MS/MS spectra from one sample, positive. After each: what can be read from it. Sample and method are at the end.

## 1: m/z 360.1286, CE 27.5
(61.029 0.03)|(69.034 0.06) C4H5O+|(81.034 0.02)|(85.029 0.17) C4H5O2+|(89.039 0.04)|(97.029 0.06) C5H5O2+|(107.050 0.02)|(117.034 0.07) C8H5O+|(127.039 0.04)|(135.044 0.20) C8H7O2+|(139.039 0.02)|(145.028 0.15) C9H5O2+|(145.049 0.03)|(163.039 1.00) C9H7O3+|(179.106 0.03)|(181.049 0.24) C9H9O4+
What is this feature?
[M+NH4]+ of C15H18O9: Glucocaffeic acid, O=C(O)C=Cc1ccc(OC2OC(CO)C(O)C(O)C2O)c(O)c1, or an isomer much like it.
Ranked candidates for C15H18O9 [M+NH4]+: Glucocaffeic acid, O=C(O)C=Cc1ccc(OC2OC(CO)C(O)C(O)C2O)c(O)c1 (0.22); Caffeic acid 3-glucoside, O=C(O)C=Cc1ccc(O)c(OC2OC(CO)C(O)C(O)C2O)c1 (0.21); Caffeic acid hexoside, O=C(C=Cc1ccc(O)c(O)c1)OC1OC(CO)C(O)C(O)C1O (0.11); none of these (0.46)

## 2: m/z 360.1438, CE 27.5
(70.066 0.05) C4H8N+|(95.049 0.05) C6H7O+|(117.070 0.06) C9H9+|(119.049 0.05) C8H7O+|(121.065 0.07) C8H9O+|(123.044 0.44) C7H7O2+|(135.044 0.19) C8H7O2+|(135.080 0.05) C9H11O+|(145.065 0.04) C10H9O+|(147.044 0.20) C9H7O2+|(149.060 0.05) C9H9O2+|(163.039 0.11) C9H7O3+|(163.075 0.22) C10H11O2+|(165.054 0.09) C9H9O3+|(173.059 0.11) C11H9O2+|(179.070 0.09) C10H11O3+|(190.086 0.20) C11H12NO2+|(191.070 1.00) C11H11O3+|(203.070 0.04) C12H11O3+|(208.096 0.73) C11H14NO3+|(343.117 0.05) C19H19O6+ (NH3 lost)|(360.143 0.42) precursor
Which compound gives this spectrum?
The ion is C19H22NO6+.

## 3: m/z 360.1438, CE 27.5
(57.034 0.04)|(70.066 0.05) C4H8N+|(85.029 0.05) C4H5O2+|(91.055 0.04) C7H7+|(117.070 0.05) C9H9+|(119.049 0.04)|(121.065 0.08) C8H9O+|(123.044 0.43) C7H7O2+|(135.080 0.08) C9H11O+|(136.075 0.04)|(145.065 0.07) C10H9O+|(147.044 0.14) C9H7O2+|(149.060 0.05) C9H9O2+|(163.075 0.25) C10H11O2+|(165.054 0.06) C9H9O3+|(173.060 0.12) C11H9O2+|(179.070 0.09) C10H11O3+|(190.086 0.20) C11H12NO2+|(191.070 0.95) C11H11O3+|(208.097 1.00) C11H14NO3+|(325.107 0.05) C19H17O5+ (H2O + NH3 lost)|(360.143 0.30) precursor
What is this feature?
The ion is C19H22NO6+. Likely class: Flavonoids.

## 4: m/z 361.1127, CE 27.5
(53.039 0.03)|(69.034 0.04) C4H5O+|(72.081 0.07)|(85.029 0.06) C4H5O2+|(86.097 0.07)|(95.049 0.25) C6H7O+|(123.044 0.13) C7H7O2+|(125.023 0.07) C6H5O3+|(135.044 0.03)|(140.047 1.00) C7H8O3+•|(155.070 0.25) C8H11O3+|(166.026 0.03)|(181.049 0.22) C9H9O4+|(199.060 0.27) C9H11O5+|(221.050 0.05)
What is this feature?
Ion C15H21O10+, likely [M+H]+ of C15H20O10; structure open.
Ranked candidates for C15H20O10 [M+H]+: Benzoic acid + 1O, 2MeO, O-Hex, COc1cc(C(=O)OC2OC(CO)C(O)C(O)C2O)cc(OC)c1O (0.29); Glucosyringic acid, COc1cc(C(=O)O)cc(OC)c1OC1OC(CO)C(O)C(O)C1O (0.13); none of these (0.58)

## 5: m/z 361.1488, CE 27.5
(55.019 0.03) C3H3O+|(67.055 0.02) C5H7+|(69.034 0.04) C4H5O+|(79.055 0.11) C6H7+|(81.034 0.03) C5H5O+|(81.070 0.04) C6H9+|(85.029 0.07) C4H5O2+|(91.055 0.07) C7H7+|(93.070 0.21) C7H9+|(95.050 0.05) C6H7O+|(103.054 0.02) C8H7+|(111.081 0.02) C7H11O+|(121.065 0.31) C8H9O+|(123.081 0.10) C8H11O+|(137.060 0.27)|(139.075 0.20) C8H11O2+|(149.060 0.09) C9H9O2+|(167.070 1.00) C9H11O3+|(199.096 0.18) C10H15O4+
Best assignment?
Level 3: related to the [M+H]+ ion of Verbenalin, COC(=O)C1=COC(OC2OC(CO)C(O)C(O)C2O)C2C(C)CC(=O)C12, with -CO (-27.9949 Da). Formula C16H24O9, [M+H]+. The link is tentative.

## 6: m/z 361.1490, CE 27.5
(55.019 0.02)|(69.034 0.03)|(79.055 0.13) C6H7+|(81.070 0.03)|(85.029 0.05) C4H5O2+|(91.054 0.07) C7H7+|(93.070 0.23) C7H9+|(95.050 0.04)|(121.065 0.30) C8H9O+|(123.080 0.10) C8H11O+|(137.060 0.03)|(139.075 0.23) C8H11O2+|(149.059 0.11) C9H9O2+|(167.070 1.00) C9H11O3+|(199.096 0.19) C10H15O4+
What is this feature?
Ion C16H25O9+, likely [M+H]+ of C16H24O9; structure open.
Ranked candidates for C16H24O9 [M+H]+: COC(=O)C1=COC(OC2OC(CO)C(O)C(O)C2O)C2CCCC12 (in silico) (0.13); none of these (0.87)

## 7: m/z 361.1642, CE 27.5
(57.034 0.28) C3H5O+|(67.055 0.31) C5H7+|(79.055 0.45) C6H7+|(81.070 0.56) C6H9+|(85.029 0.49) C4H5O2+|(91.055 0.51) C7H7+|(93.070 0.54) C7H9+|(95.086 0.30) C7H11+|(103.054 0.28) C8H7+|(105.070 0.40) C8H9+|(107.050 0.56) C7H7O+|(107.086 0.42) C8H11+|(121.065 0.35) C8H9O+|(129.070 0.47) C10H9+|(157.065 0.31) C11H9O+|(161.059 0.47) C10H9O2+|(163.075 0.30) C10H11O2+|(163.148 0.53) C12H19+|(167.070 0.92) C9H11O3+|(181.086 1.00) C10H13O3+|(189.091 0.66) C12H13O2+|(285.112 0.38) C17H17O4+ (C3H8O2 lost)
Identity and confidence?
The ion is C20H25O6+.

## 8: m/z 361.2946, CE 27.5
(55.055 0.29) C4H7+|(67.055 0.47) C5H7+|(69.070 0.38) C5H9+|(79.055 0.29) C6H7+|(81.070 0.97) C6H9+|(85.065 0.21) C5H9O+|(91.055 0.24) C7H7+|(93.070 0.63) C7H9+|(95.086 1.00) C7H11+|(105.070 0.41) C8H9+|(107.086 0.54) C8H11+|(109.101 0.59) C8H13+|(119.086 0.42) C9H11+|(121.101 0.41) C9H13+|(123.117 0.19) C9H15+|(133.101 0.32) C10H13+|(135.117 0.32) C10H15+|(145.101 0.19) C11H13+|(147.117 0.29) C11H15+|(149.132 0.19) C11H17+|(153.018 0.46)|(289.252 0.19) C20H33O+ (H8O4 lost)
Identity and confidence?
Ion C20H41O5+, likely [M+H]+ of C20H40O5; structure open.

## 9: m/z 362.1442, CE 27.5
(69.034 0.02)|(81.034 0.02)|(85.029 0.08) C4H5O2+|(91.055 0.02)|(97.029 0.02)|(107.049 0.05) C7H7O+|(109.102 0.02)|(119.086 0.02)|(123.044 0.04) C7H7O2+|(125.059 0.02)|(137.060 1.00) C8H9O2+|(137.095 0.02)|(147.080 0.03)|(151.039 0.05) C8H7O3+|(163.038 0.03)|(165.056 0.03)|(165.091 0.31) C10H13O2+|(169.049 0.07) C8H9O4+|(183.065 0.20) C9H11O4+|(183.100 0.03)
What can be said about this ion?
Ion C15H24NO9+, likely [M+NH4]+ of C15H20O9; structure open.

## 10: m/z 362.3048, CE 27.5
(55.055 0.28) C4H7+|(67.055 0.28) C5H7+|(69.034 0.43) C4H5O+|(69.071 0.27) C5H9+|(79.055 0.52) C6H7+|(81.070 1.00) C6H9+|(91.054 0.28) C7H7+|(93.070 0.98) C7H9+|(95.086 0.90) C7H11+|(97.065 0.16) C6H9O+|(105.070 0.55) C8H9+|(107.086 0.92) C8H11+|(109.101 0.44) C8H13+|(119.085 0.51) C9H11+|(121.101 0.65) C9H13+|(131.086 0.28) C10H11+|(133.101 0.56) C10H13+|(135.117 0.34) C10H15+|(145.101 0.26) C11H13+|(147.116 0.25) C11H15+|(161.132 0.24) C12H17+|(163.148 0.28) C12H19+
Identity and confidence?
The ion is C23H40NO2+.

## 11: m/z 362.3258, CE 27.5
(55.055 0.02)|(56.050 0.08) C3H6N+|(57.071 0.10) C4H9+|(58.066 0.11) C3H8N+|(60.045 0.05) C2H6NO+|(69.070 0.01)|(71.086 0.06) C5H11+|(72.081 0.04) C4H10N+|(74.061 0.07) C3H8NO+|(81.070 0.02)|(85.102 0.01)|(86.061 0.09) C4H8NO+|(88.076 0.63) C4H10NO+|(95.086 0.02)|(100.076 0.01)|(104.071 0.05) C4H10NO2+|(132.102 0.17) C6H14NO2+|(162.112 0.02)|(166.107 0.04) C6H16NO4+|(270.279 0.44) C17H36NO+ (C3H8O3 lost)|(314.305 0.17) C19H40NO2+ (CH4O2 lost)|(362.326 1.00) precursor
What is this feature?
The ion is C20H44NO4+. Likely class: Organonitrogen compounds.
Ranked candidates for C20H43NO4 [M+H]+: 3-[2,3-dihydroxypropyl(tetradecyl)amino]propane-1,2-diol, CCCCCCCCCCCCCCN(CC(O)CO)CC(O)CO (0.23); none of these (0.77)

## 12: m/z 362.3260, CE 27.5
(55.055 0.03) C4H7+|(57.071 0.09) C4H9+|(67.055 0.06) C5H7+|(70.066 0.22) C4H8N+|(71.050 0.17) C4H7O+|(71.086 0.05) C5H11+|(79.055 0.03) C6H7+|(81.070 0.08) C6H9+|(84.081 0.03) C5H10N+|(88.076 0.20) C4H10NO+|(93.070 0.05) C7H9+|(95.086 0.04) C7H11+|(102.092 0.03) C5H12NO+|(114.091 0.13) C6H12NO+|(132.102 0.39) C6H14NO2+|(176.128 0.06) C8H18NO3+|(194.138 0.09) C8H20NO4+|(227.164 0.09)|(256.263 0.10) C16H34NO+|(274.273 0.05)|(318.299 0.04)|(362.326 1.00) precursor
What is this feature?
Ion C20H44NO4+, likely [M]+ of C20H44NO4; structure open.
Ranked candidates for C20H44NO4 [M]+: CCCCCCCCCCCC[N+](CCO)(CCO)CCOCCO (in silico) (0.17); none of these (0.83)

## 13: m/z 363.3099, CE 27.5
(55.055 0.11)|(67.055 0.26) C5H7+|(69.071 0.36) C5H9+|(79.055 0.15) C6H7+|(81.070 1.00) C6H9+|(83.086 0.15) C6H11+|(85.065 0.10)|(93.070 0.30) C7H9+|(95.086 0.85) C7H11+|(97.101 0.11) C7H13+|(107.086 0.39) C8H11+|(109.101 0.66) C8H13+|(121.101 0.30) C9H13+|(123.117 0.43) C9H15+|(135.117 0.22) C10H15+|(137.132 0.14) C10H17+|(149.132 0.32) C11H17+|(163.148 0.14) C12H19+|(177.163 0.11) C13H21+|(273.257 0.12) C20H33+ (H10O5 lost)|(291.267 0.30) C20H35O+ (H8O4 lost)|(309.279 0.14) C20H37O2+ (3 H2O lost)
Which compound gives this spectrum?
Level 3: related to the [M+H]+ ion of 13,14-dihydro Prostaglandin F1-alpha, CCCCCC(O)CCC1C(O)CC(O)C1CCCCCCC(=O)O, with +H4 (+4.0313 Da). So [M+H]+ of C20H42O5. The link is tentative.

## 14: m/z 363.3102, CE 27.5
(55.055 0.14) C4H7+|(67.055 0.30) C5H7+|(69.071 0.31) C5H9+|(79.055 0.16) C6H7+|(81.070 1.00) C6H9+|(83.086 0.12) C6H11+|(85.065 0.24) C5H9O+|(93.070 0.33) C7H9+|(95.086 0.82) C7H11+|(97.102 0.10) C7H13+|(99.081 0.17) C6H11O+|(105.070 0.10) C8H9+|(107.086 0.36) C8H11+|(109.101 0.48) C8H13+|(121.101 0.27) C9H13+|(123.117 0.30) C9H15+|(135.117 0.18) C10H15+|(149.132 0.29) C11H17+|(163.148 0.17) C12H19+|(273.256 0.10)|(291.268 0.23) C20H35O+ (H8O4 lost)|(309.278 0.10)
Identity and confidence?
Ion C20H43O5+, likely [M+H]+ of C20H42O5; structure open.

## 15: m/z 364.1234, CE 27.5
(53.039 0.05) C4H5+|(69.034 0.02)|(81.034 1.00) C5H5O+|(81.070 0.02)|(85.029 0.07) C4H5O2+|(93.070 0.04) C7H9+|(97.029 0.02)|(107.086 0.04) C8H11+|(121.065 0.02)|(121.101 0.07) C9H13+|(149.096 0.05) C10H13O+|(167.070 0.07) C9H11O3+|(167.106 0.12) C10H15O2+|(185.081 0.02)
Which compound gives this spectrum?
The ion is C14H22NO10+. Likely class: Organooxygen compounds.

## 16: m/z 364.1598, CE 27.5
(69.034 0.02)|(85.029 0.08) C4H5O2+|(93.070 0.04)|(97.029 0.02)|(103.055 0.04) C8H7+|(107.049 1.00) C7H7O+|(121.065 0.19) C8H9O+|(123.044 0.02)|(139.039 0.35) C7H7O3+|(149.060 0.35) C9H9O2+|(167.034 0.06) C8H7O4+|(167.070 0.10) C9H11O3+|(185.044 0.08) C8H9O5+
Which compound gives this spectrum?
Ion C15H26NO9+, likely [M+NH4]+ of C15H22O9; structure open.

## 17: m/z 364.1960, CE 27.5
(59.050 0.03) C3H7O+|(67.055 0.04) C5H7+|(69.034 0.03) C4H5O+|(79.055 0.12) C6H7+|(81.070 0.33) C6H9+|(85.029 0.07) C4H5O2+|(91.055 0.03) C7H7+|(93.070 0.26) C7H9+|(95.086 0.17) C7H11+|(97.029 0.03) C5H5O2+|(97.065 0.04) C6H9O+|(105.070 0.08) C8H9+|(107.086 0.06) C8H11+|(121.101 1.00) C9H13+|(123.080 0.03) C8H11O+|(123.117 0.18) C9H15+|(125.060 0.07) C7H9O2+|(139.111 0.14) C9H15O+|(149.096 0.08) C10H13O+|(167.106 0.29) C10H15O2+|(185.117 0.03) C10H17O3+
Identity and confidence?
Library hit: [(2S,3R,4S,5S,6R)-3,4,5-trihydroxy-6-(hydroxymethyl)oxan-2-yl] (2E,6E)-8-hydroxy-2,6-dimethylocta-2,6-dienoate; C16H26O8; [M+NH4]+; CC(=CCO)CCC=C(C)C(=O)OC1OC(CO)C(O)C(O)C1O. No standard was run, so an isomer is possible.

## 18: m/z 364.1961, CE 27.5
(55.055 0.02)|(57.034 0.08) C3H5O+|(69.034 0.05) C4H5O+|(75.045 0.11) C3H7O2+|(79.055 0.09) C6H7+|(81.070 0.10) C6H9+|(85.029 0.14) C4H5O2+|(91.055 0.10) C7H7+|(93.070 1.00) C7H9+|(95.049 0.03) C6H7O+|(95.086 0.06) C7H11+|(97.029 0.04) C5H5O2+|(105.070 0.08) C8H9+|(107.086 0.06) C8H11+|(111.081 0.13) C7H11O+|(121.101 0.86) C9H13+|(123.080 0.03) C8H11O+|(123.117 0.03) C9H15+|(139.112 0.11) C9H15O+|(145.049 0.02) C6H9O4+|(149.096 0.08) C10H13O+|(167.106 0.24) C10H15O2+
What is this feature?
[M+NH4]+, C16H26O8, CC(=CCO)CCC=C(C)C(=O)OC1OC(CO)C(O)C(O)C1O, [(2S,3R,4S,5S,6R)-3,4,5-trihydroxy-6-(hydroxymethyl)oxan-2-yl] (2E,6E)-8-hydroxy-2,6-dimethylocta-2,6-dienoate [level 2] Stereochemistry is not determined.

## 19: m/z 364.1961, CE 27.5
(60.045 0.55)|(67.055 0.18) C5H7+|(79.055 0.19) C6H7+|(81.070 0.65) C6H9+|(85.029 0.21) C4H5O2+|(91.055 0.12) C7H7+|(93.070 0.26) C7H9+|(95.086 0.88) C7H11+|(99.044 0.10) C5H7O2+|(99.081 0.10) C6H11O+|(105.070 0.18) C8H9+|(107.086 0.35) C8H11+|(109.065 0.11) C7H9O+|(111.044 0.11) C6H7O2+|(121.101 0.28) C9H13+|(123.080 0.58) C8H11O+|(139.112 0.16) C9H15O+|(141.091 1.00) C8H13O2+|(149.096 0.18) C10H13O+|(167.106 0.33) C10H15O2+|(185.117 0.22) C10H17O3+|(346.258 0.15)
What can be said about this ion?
The ion is C16H30NO8+.

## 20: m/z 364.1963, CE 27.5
(60.045 0.02)|(61.029 0.02)|(67.055 0.06) C5H7+|(69.034 0.04)|(79.055 0.03)|(81.070 0.20) C6H9+|(85.029 0.15) C4H5O2+|(87.045 0.09) C4H7O2+|(93.070 0.05) C7H9+|(95.086 0.11) C7H11+|(97.029 0.04)|(101.060 0.04)|(107.086 0.03)|(111.044 0.02)|(121.101 0.13) C9H13+|(125.060 0.04) C7H9O2+|(127.039 0.02)|(139.112 0.10) C9H15O+|(149.096 0.05) C10H13O+|(167.106 1.00) C10H15O2+|(180.086 0.03)|(202.143 0.04) C10H20NO3+
Best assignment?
Ion C16H30NO8+, likely [M+NH4]+ of C16H26O8; structure open.

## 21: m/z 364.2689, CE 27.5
(57.034 0.04) C3H5O+|(60.045 1.00) C2H6NO+|(67.055 0.11) C5H7+|(79.055 0.12) C6H7+|(81.070 0.15) C6H9+|(83.050 0.07) C5H7O+|(91.054 0.08) C7H7+|(93.070 0.13) C7H9+|(95.086 0.12) C7H11+|(105.070 0.08) C8H9+|(107.086 0.15) C8H11+|(109.065 0.05) C7H9O+|(119.086 0.06) C9H11+|(121.101 0.12) C9H13+|(123.080 0.10) C8H11O+|(131.085 0.06) C10H11+|(149.096 0.04)|(167.106 0.18) C10H15O2+|(185.116 0.07) C10H17O3+|(328.248 0.05) C18H34NO4+ (2 H2O lost)|(346.258 0.19) C18H36NO5+ (H2O lost)|(364.269 0.49) precursor
What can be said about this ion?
The ion is C18H38NO6+.

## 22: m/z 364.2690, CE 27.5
(60.045 1.00) C2H6NO+|(67.055 0.09) C5H7+|(72.045 0.05) C3H6NO+|(79.055 0.12) C6H7+|(81.070 0.18) C6H9+|(85.029 0.06) C4H5O2+|(91.055 0.11) C7H7+|(93.070 0.11) C7H9+|(95.086 0.10) C7H11+|(99.081 0.03)|(105.070 0.08) C8H9+|(107.086 0.09) C8H11+|(109.065 0.03)|(119.086 0.05) C9H11+|(121.101 0.08) C9H13+|(131.086 0.07) C10H11+|(139.112 0.03)|(149.096 0.04)|(167.107 0.08) C10H15O2+|(185.118 0.04)|(328.248 0.07) C18H34NO4+ (2 H2O lost)|(346.258 0.52) C18H36NO5+ (H2O lost)
Which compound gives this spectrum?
Ion C18H38NO6+, likely [M+H]+ of C18H37NO6; structure open.

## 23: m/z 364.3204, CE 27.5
(55.055 0.24) C4H7+|(67.055 0.33) C5H7+|(69.071 0.40) C5H9+|(79.055 0.15) C6H7+|(81.070 0.44) C6H9+|(83.086 0.19) C6H11+|(91.054 0.51) C7H7+|(93.070 0.96) C7H9+|(95.086 0.65) C7H11+|(105.070 0.57) C8H9+|(107.086 1.00) C8H11+|(109.101 0.73) C8H13+|(119.086 0.66) C9H11+|(121.102 0.34) C9H13+|(133.101 0.37) C10H13+|(135.116 0.47) C10H15+|(145.101 0.24) C11H13+|(147.117 0.35) C11H15+|(159.117 0.30) C12H15+|(161.132 0.21) C12H17+|(173.132 0.35) C13H17+|(229.194 0.26)
Annotation?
Ion formula probably C23H42NO2+.

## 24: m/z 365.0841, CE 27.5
(60.045 0.06)|(67.055 0.04)|(71.050 0.04)|(79.055 0.04) C6H7+|(81.070 0.07) C6H9+|(85.029 0.03)|(93.070 0.08) C7H9+|(95.086 0.04) C7H11+|(107.086 0.09) C8H11+|(109.101 0.03)|(121.101 0.11) C9H13+|(122.104 0.03)|(149.096 0.04) C10H13O+|(167.106 0.08) C10H15O2+|(185.042 0.06) C6H10NaO5+|(185.117 0.05)|(203.031 1.00) C9H8NaO4+|(365.084 0.48) precursor
Which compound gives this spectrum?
Ion C15H18NaO9+, likely [M+Na]+ of C15H18O9; structure open.

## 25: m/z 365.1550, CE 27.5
(59.061 0.04)|(69.034 0.06) C4H5O+|(69.071 0.48) C5H9+|(70.066 0.11) C4H8N+|(85.029 0.18) C4H5O2+|(93.070 0.04) C7H9+|(95.050 0.06) C6H7O+|(97.029 0.08) C5H5O2+|(97.065 0.05) C6H9O+|(112.076 0.17) C6H10NO+|(121.065 0.43) C8H9O+|(123.044 0.04) C7H7O2+|(127.039 0.04)|(138.091 0.08) C8H12NO+|(140.070 0.62) C7H10NO2+|(158.081 0.09) C7H12NO3+|(168.065 1.00) C8H10NO3+|(182.081 0.12) C9H12NO3+|(186.076 0.23) C8H12NO4+|(210.076 0.12)|(237.028 0.05)|(348.128 0.08) C14H22NO9+ (NH3 lost)
Annotation?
Ion C14H25N2O9+, likely [M+NH4]+ of C14H21NO9; structure open.

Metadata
Organism listed for the study: Cercis glabra
Mass spectrometer: Q Exactive
Dataset: Reference metabolome of Cercis glabra, several tissues, redundant spectra removed
